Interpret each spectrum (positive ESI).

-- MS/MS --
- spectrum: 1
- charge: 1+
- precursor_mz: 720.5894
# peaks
184.0729|100;184.1044|7;185.0797|15;195.1356|4;255.1847|4;318.2253|4;350.2586|4;385.2896|5;395.2798|5;397.2226|5;
399.2854|5;416.0450|4;465.2344|4;537.5176|4;579.5283|13;605.5520|5 C39H73O4+;703.3860|4;720.5971|10 C40H83NO7P+ (precursor)
Call: Lipid: PC O-32:0 (C40H82NO7P, [M+H]+). Only the total of carbons and double bonds is known. It comes off at 523 s.

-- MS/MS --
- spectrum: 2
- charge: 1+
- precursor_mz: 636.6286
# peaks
109.1019|9 C8H13+;225.1906|12;233.2225|9;245.2307|10;250.2514|14;252.2671|15;264.2677|100;265.2697|14;266.2742|11;282.2808|21 C18H36NO+;
283.2838|12;331.2788|11;354.3692|12;618.6206|12 C41H80NO2+;619.6580|20;620.6229|14;634.6042|22;634.7283|10
Call: ceramide; Cer 18:1;O2/23:0; C41H81NO3; [M+H]+. Double-bond positions are not determined. It comes off at 634 s.

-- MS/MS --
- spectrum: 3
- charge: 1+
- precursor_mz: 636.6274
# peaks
82.0628|6;106.0647|7 C7H8N+;136.1212|7;153.0561|5;220.7440|6;223.1546|5;252.2668|16;262.2509|6;264.2675|100;265.2726|12;
268.3016|24 C18H38N+;282.2794|27 C18H36NO+;286.3081|6;387.2549|6;508.5511|9;616.6545|7;619.6337|7;634.5898|13
Call: Lipid: Cer 18:1;O2/23:0 (C41H81NO3, [M+H]+). It comes off at 695 s.

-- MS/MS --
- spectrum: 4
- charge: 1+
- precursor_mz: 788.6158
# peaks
81.0682|3;124.9207|2;155.0099|2;157.9515|2;164.9195|3;184.0733|100;185.0763|13;339.2948|4;341.3134|4;366.1414|3;
494.5695|2;605.5485|36 C39H73O4+;606.5519|14;606.6036|2;630.6120|3;646.6500|3;687.6273|3;788.6155|6 C44H87NO8P+ (precursor)
Call: Level 3: PC 36:1 | C44H86NO8P | [M+H]+. It comes off at 491 s.

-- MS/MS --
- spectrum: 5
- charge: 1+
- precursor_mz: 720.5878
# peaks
101.0742|7;111.9857|6;117.0848|6;137.1410|6;151.9561|6;184.0726|100;185.0758|9;227.2079|7;447.3752|6;494.5712|9;
577.5364|6;579.5328|11 C37H71O4+;580.5525|10;644.8159|6;667.9103|6;716.7915|6;718.8120|7;720.5905|11 C40H83NO7P+ (precursor)
Call: [M+H]+ of PC O-32:0, C40H82NO7P (rule-based lipid annotation). It comes off at 615 s.

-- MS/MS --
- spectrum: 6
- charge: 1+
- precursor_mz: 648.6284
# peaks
95.0870|4;97.0992|4;101.0703|5;135.1187|4;143.0821|8;167.1119|4;252.2681|4 C17H34N+;264.2692|100;265.2701|19;280.2635|4;
282.2781|13;509.5555|4;616.5993|4;630.6053|7;631.6165|9;632.6356|12;646.5411|5;646.6135|7
Call: Lipid: Cer 18:1;O2/24:1 (C42H81NO3, [M+H]+). It comes off at 716 s.

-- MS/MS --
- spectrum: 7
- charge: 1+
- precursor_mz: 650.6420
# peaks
109.1046|2;143.0800|3;236.2764|2;252.2695|15 C17H34N+;253.2702|4;264.2680|100;265.2698|15;282.2801|18 C18H36NO+;283.2822|4;292.3199|2;
614.6191|3;615.6180|3;632.3677|3;632.6317|7;633.6299|4;647.6159|4;648.6321|4;648.7174|3
Call: Level 3: Cer 18:1;O2/24:0 | C42H83NO3 | [M+H]+. It comes off at 740 s.

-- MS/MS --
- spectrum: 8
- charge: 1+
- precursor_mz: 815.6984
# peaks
111.1124|6;142.9489|8;184.0724|100;185.0743|11;186.0743|8;207.9975|12;258.2869|7;261.1444|6;272.1673|8;273.7404|7;
293.0154|6;453.0020|6;571.8846|6;596.2784|6;605.5577|8;633.5707|15 C36H78N2O4P+;635.5922|6;723.1713|7
Call: SM 42:1;O2, C47H95N2O6P, [M+H]+; sphingomyelin by its class-specific fragments. It comes off at 384 s.

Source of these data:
Organism or sample type: Homo sapiens sputum microbiota with fermented food microbes
Mass spectrometer: maXis
Material: cystic fibrosis sputum
Treatment: co-culture with fermented food FF5
Dataset: CF Sputum vs. Food
Accession: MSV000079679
